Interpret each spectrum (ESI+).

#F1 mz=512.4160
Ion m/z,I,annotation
87.0443,3,
88.0395,3,
89.0599,100,C4H9O2+
107.0706,2,
133.0862,66,C6H13O3+
155.0110,2,
177.1122,16,C8H17O4+
221.1385,3,
239.1500,3,
283.1750,3,
327.2018,32,C14H31O8+
327.2895,3,
Assignment: Ion C26H58NO8+, likely [M+NH4]+ of C26H54O8; structure open. Class: Organooxygen compounds. Confidence 0.96. Eluted at 6.9 min.
Structure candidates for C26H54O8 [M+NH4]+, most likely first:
- Dodecylheptaglycol, CCCCCCCCCCCCOCCOCCOCCOCCOCCOCCOCCO: 0.30
- CCCCCCCCCCC(C)OCCOCCOCCOCCOCCOCCOCCO (in silico): 0.05
- something else: 0.65

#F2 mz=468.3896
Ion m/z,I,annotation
57.0704,3,
62.0605,5,
75.0444,4,
89.0599,100,
133.0861,65,
177.1125,16,
195.1229,5,C8H19O5+
239.1487,3,
283.1754,46,C12H27O7+
295.3195,10,
313.3290,5,
Assignment: Ion C24H54NO7+, likely [M+NH4]+ of C24H50O7; structure open. Class: Organooxygen compounds. Confidence 0.90. Eluted at 7.0 min.
Structure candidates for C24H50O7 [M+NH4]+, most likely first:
- Hexaethylene glycol monododecyl ether, CCCCCCCCCCCCOCCOCCOCCOCCOCCOCCO: 0.15
- CCCCCCCCCCC(C)OCCOCCOCCOCCOCCOCCO (in silico): 0.05
- CCCCCCCC(CCCC)OCCOCCOCCOCCOCCOCCO: 0.04
- something else: 0.76

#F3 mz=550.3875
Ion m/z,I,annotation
60.0814,6,C3H10N+
81.0703,2,
86.0966,19,C5H12N+
104.1071,87,C5H14NO+
125.0000,7,C2H6O4P+
149.0122,3,
184.0736,100,C5H15NO4P+
317.1800,2,
372.7466,3,
373.2466,4,
532.3765,5,C28H55NO6P+ (loss of H2O)
550.3875,9,C28H57NO7P+ (precursor)
Assignment: Level 3: LPC 20:1 | C28H56NO7P | [M+H]+. Eluted at 7.0 min.

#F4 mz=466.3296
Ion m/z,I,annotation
58.0657,2,
81.0700,4,C6H9+
83.0859,2,
84.0809,12,C5H10N+
95.0855,3,
98.9843,3,
155.0106,9,C3H8O5P+
294.3156,100,C20H40N+
295.3188,8,
312.3262,49,C20H42NO+
392.2930,3,
448.3189,19,C23H47NO5P+ (loss of H2O)
466.3297,21,C23H49NO6P+ (precursor)
Assignment: Ion C23H49NO6P+, likely [M+H]+ of C23H48NO6P; structure open. Class: Glycerophospholipids. Confidence 0.96. Eluted at 7.0 min.

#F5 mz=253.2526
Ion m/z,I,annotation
57.0704,21,C4H9+
67.0547,11,C5H7+
69.0703,21,C5H9+
71.0494,26,C4H7O+
71.0859,100,C5H11+
81.0702,47,C6H9+
83.0857,33,C6H11+
85.1016,10,C6H13+
95.0858,57,C7H11+
97.1013,25,C7H13+
99.0805,82,C6H11O+
109.1014,31,C8H13+
123.1169,24,C9H15+
253.2520,22,C17H33O+ (precursor)
Assignment: The ion is C17H33O+. Confidence 1.00. Eluted at 7.0 min.

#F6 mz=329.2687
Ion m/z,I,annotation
57.0704,32,C4H9+
67.0546,40,C5H7+
69.0703,54,C5H9+
81.0701,69,C6H9+
83.0857,57,C6H11+
93.0700,37,C7H9+
95.0856,56,C7H11+
97.1013,45,C7H13+
107.0857,41,C8H11+
121.1013,100,C9H13+
135.1170,83,C10H15+
149.1327,37,C11H17+
219.2112,68,C16H27+
237.2216,38,C16H29O+ (loss of C3H8O3)
Assignment: Ion C19H37O4+, likely [M+H]+ of C19H36O4; structure open. Class: Glycerolipids. Confidence 0.97. Eluted at 7.1 min.

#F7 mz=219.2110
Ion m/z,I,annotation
67.0546,25,C5H7+
79.0545,22,C6H7+
81.0701,34,C6H9+
93.0700,35,C7H9+
95.0856,27,C7H11+
107.0857,38,C8H11+
109.1013,13,C8H13+
121.1013,100,C9H13+ (loss of C7H14)
123.1170,12,C9H15+ (loss of C7H12)
135.1170,69,C10H15+ (loss of C6H12)
137.1327,12,C10H17+ (loss of C6H10)
149.1328,28,C11H17+ (loss of C5H10)
163.1483,14,C12H19+ (loss of C4H8)
219.2112,87,C16H27+ (precursor)
Assignment: The ion is C16H27+. May be an in-source fragment. Confidence 1.00. Eluted at 7.1 min.

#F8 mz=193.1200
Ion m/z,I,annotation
58.0657,32,
67.0547,29,C5H7+
81.0337,40,C5H5O+
81.0702,26,C6H9+
95.0494,20,C6H7O+ (loss of C6H10O)
95.0858,35,C7H11+ (loss of C5H6O2)
105.0701,12,C8H9+ (loss of C4H8O2)
109.1014,11,C8H13+ (loss of C4H4O2)
111.9686,49,
129.9793,28,
135.0443,100,C8H7O2+ (loss of C4H10)
169.0165,10,
175.0881,10,
193.1221,40,C12H17O2+ (precursor)
Assignment: The ion is C12H17O2+. Confidence 0.92. Eluted at 7.1 min.

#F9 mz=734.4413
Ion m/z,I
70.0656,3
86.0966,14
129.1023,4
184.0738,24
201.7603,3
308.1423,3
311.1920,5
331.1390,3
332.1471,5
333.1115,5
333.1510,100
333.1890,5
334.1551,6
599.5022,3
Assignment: No annotation. Eluted at 7.1 min.

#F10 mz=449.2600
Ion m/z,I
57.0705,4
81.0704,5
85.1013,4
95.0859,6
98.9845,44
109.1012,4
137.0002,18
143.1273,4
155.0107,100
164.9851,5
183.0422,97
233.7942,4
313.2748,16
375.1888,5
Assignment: No annotation. Eluted at 7.1 min.

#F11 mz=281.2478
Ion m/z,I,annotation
57.0705,43,C4H9+
67.0547,41,C5H7+
69.0703,32,C5H9+
71.0860,64,C5H11+
81.0702,94,C6H9+
83.0858,43,C6H11+
85.1013,28,C6H13+
93.0702,19,C7H9+
95.0857,100,C7H11+
97.1013,26,C7H13+
109.1014,62,C8H13+
123.1170,23,C9H15+
137.1327,18,C10H17+
155.1433,30,C10H19O+
Assignment: The ion is C18H33O2+. Confidence 1.00. Eluted at 7.2 min.

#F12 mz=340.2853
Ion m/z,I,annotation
57.0704,6,C4H9+
60.0449,31,C2H6NO+
69.0703,14,C5H9+
81.0701,10,C6H9+
83.0857,16,C6H11+
95.0857,11,C7H11+
97.1013,13,C7H13+
109.1014,8,C8H13+
133.1013,6,C10H13+
142.1592,11,C9H20N+
263.2369,9,C18H31O+ (loss of C2H7NO2)
280.2637,11,C18H34NO+ (loss of C2H4O2)
298.2739,19,C18H36NO2+ (loss of C2H2O)
340.2853,100,C20H38NO3+ (precursor)
Assignment: Ion C20H38NO3+, likely [M+H]+ of C20H37NO3; structure open. Class: Fatty Acyls. Confidence 0.80. Eluted at 7.2 min.

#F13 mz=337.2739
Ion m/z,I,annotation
55.0548,24,C4H7+
57.0340,25,C3H5O+
67.0546,60,C5H7+
69.0703,47,C5H9+
81.0701,85,C6H9+
83.0857,34,C6H11+
93.0700,22,C7H9+
95.0856,79,C7H11+
97.1013,22,C7H13+
107.0856,16,C8H11+
109.1013,43,C8H13+
121.1013,16,C9H13+
123.1169,20,C9H15+
337.2739,100,C21H37O3+ (precursor)
Assignment: The ion is C21H37O3+. Confidence 1.00. Eluted at 7.3 min.

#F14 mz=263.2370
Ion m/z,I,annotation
67.0546,63,C5H7+
69.0702,18,C5H9+
81.0701,100,C6H9+
83.0857,21,C6H11+
93.0700,22,C7H9+
95.0856,99,C7H11+
107.0856,19,C8H11+
109.1013,64,C8H13+
121.1013,28,C9H13+
123.1169,32,C9H15+
133.1013,22,C10H13+
161.1326,17,C12H17+
245.2265,46,C18H29+ (loss of H2O)
263.2370,98,C18H31O+ (precursor)
Assignment: The ion is C18H31O+. Class: Fatty Acyls. Confidence 1.00. Eluted at 7.3 min.

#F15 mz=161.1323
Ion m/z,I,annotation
67.0547,8,C5H7+ (loss of C7H10)
69.0704,2,C5H9+ (loss of C7H8)
79.0545,13,C6H7+ (loss of C6H10)
81.0702,10,C6H9+ (loss of C6H8)
91.0544,15,C7H7+ (loss of C5H10)
93.0701,5,C7H9+ (loss of C5H8)
95.0856,6,C7H11+ (loss of C5H6)
105.0701,17,C8H9+ (loss of C4H8)
117.0701,2,C9H9+ (loss of C3H8)
119.0858,23,C9H11+ (loss of C3H6)
119.9574,2,
133.1014,25,C10H13+ (loss of C2H4)
159.1172,2,
161.1328,100,C12H17+ (precursor)
Assignment: The ion is C12H17+. May be an in-source fragment. Confidence 0.99. Eluted at 7.3 min.

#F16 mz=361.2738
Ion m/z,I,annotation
67.0547,100,C5H7+
69.0703,45,C5H9+
79.0545,76,C6H7+
81.0702,98,C6H9+
91.0544,95,C7H7+
93.0700,91,C7H9+
95.0857,82,C7H11+
105.0700,75,C8H9+
107.0857,44,C8H11+
119.0857,81,C9H11+
121.1014,41,C9H13+
129.0549,64,C6H9O3+
133.1014,48,C10H13+
361.2751,70,C23H37O3+ (precursor)
Assignment: The ion is C23H37O3+. Confidence 1.00. Eluted at 7.3 min.

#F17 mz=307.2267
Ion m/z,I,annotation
55.0184,42,C3H3O+
55.0548,48,C4H7+
67.0547,44,C5H7+
81.0702,58,C6H9+
93.0701,43,C7H9+
95.0493,40,C6H7O+
95.0857,72,C7H11+
119.0857,37,C9H11+
123.0806,70,C8H11O+
125.0963,97,C8H13O+
133.1014,48,C10H13+
137.0964,64,C9H13O+
275.2008,100,C18H27O2+ (loss of CH4O)
307.2270,77,C19H31O3+ (precursor)
Assignment: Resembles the [M+H-H2O]+ spectrum of FA 18:3;O2 (m/z 293.2111); the precursor differs by +CH2. (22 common, 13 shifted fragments) Ion formula C19H31O3+. Likely change: one more CH2 (methylated form or homolog). The formula is firmer than the structure. Eluted at 7.3 min.

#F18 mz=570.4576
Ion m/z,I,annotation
87.0443,3,
89.0599,100,C4H9O2+
133.0862,63,C6H13O3+
177.1126,21,C8H17O4+
221.1391,3,
371.2284,18,C16H35O9+
Assignment: Ion C29H64NO9+, likely [M+NH4]+ of C29H60O9; structure open. Class: Organooxygen compounds. Confidence 0.96. Eluted at 7.3 min.
Structure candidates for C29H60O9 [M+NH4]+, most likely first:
- CCCCCCCCCCCC(C)OCCOCCOCCOCCOCCOCCOCCOCCO: 0.26
- CCCCCCCCCCCCCOCCOCCOCCOCCOCCOCCOCCOCCO: 0.14
- CCCCCCCCCCC(CC)OCCOCCOCCOCCOCCOCCOCCOCCO (in silico): 0.04
- CCCCCCC(CCCCCC)OCCOCCOCCOCCOCCOCCOCCOCCO (in silico): 0.03
- something else: 0.53

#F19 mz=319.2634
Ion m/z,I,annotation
67.0548,9,C5H7+
69.0702,22,C5H9+
79.0543,10,C6H7+
81.0701,27,C6H9+
93.0698,47,C7H9+
95.0857,35,C7H11+
107.0860,42,C8H11+
109.1012,26,C8H13+
119.0857,24,C9H11+
121.1011,64,C9H13+
135.1170,35,C10H15+
149.1325,23,C11H17+
163.1484,9,C12H19+
319.2620,100,C21H35O2+ (precursor)
Assignment: The ion is C21H35O2+. Confidence 1.00. Eluted at 7.3 min.

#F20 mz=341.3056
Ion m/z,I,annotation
55.0548,6,C4H7+
57.0705,41,C4H9+
60.0449,5,
67.0548,11,C5H7+
69.0703,18,C5H9+
71.0859,31,C5H11+
81.0702,22,C6H9+
83.0858,21,C6H11+
85.1013,22,C6H13+
95.0859,27,C7H11+
96.0892,6,
97.1013,14,C7H13+
109.1012,11,C8H13+
341.3057,100,C21H41O3+ (precursor)
Assignment: The ion is C21H41O3+. Class: Glycerolipids. Confidence 1.00. Eluted at 7.4 min.

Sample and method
Species: Mus musculus
Instrument: Q Exactive
Preparation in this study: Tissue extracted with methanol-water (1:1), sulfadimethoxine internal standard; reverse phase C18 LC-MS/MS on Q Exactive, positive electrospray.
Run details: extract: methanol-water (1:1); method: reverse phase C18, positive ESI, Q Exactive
Study: ABX 3D Mouse Plates 1-16
Repository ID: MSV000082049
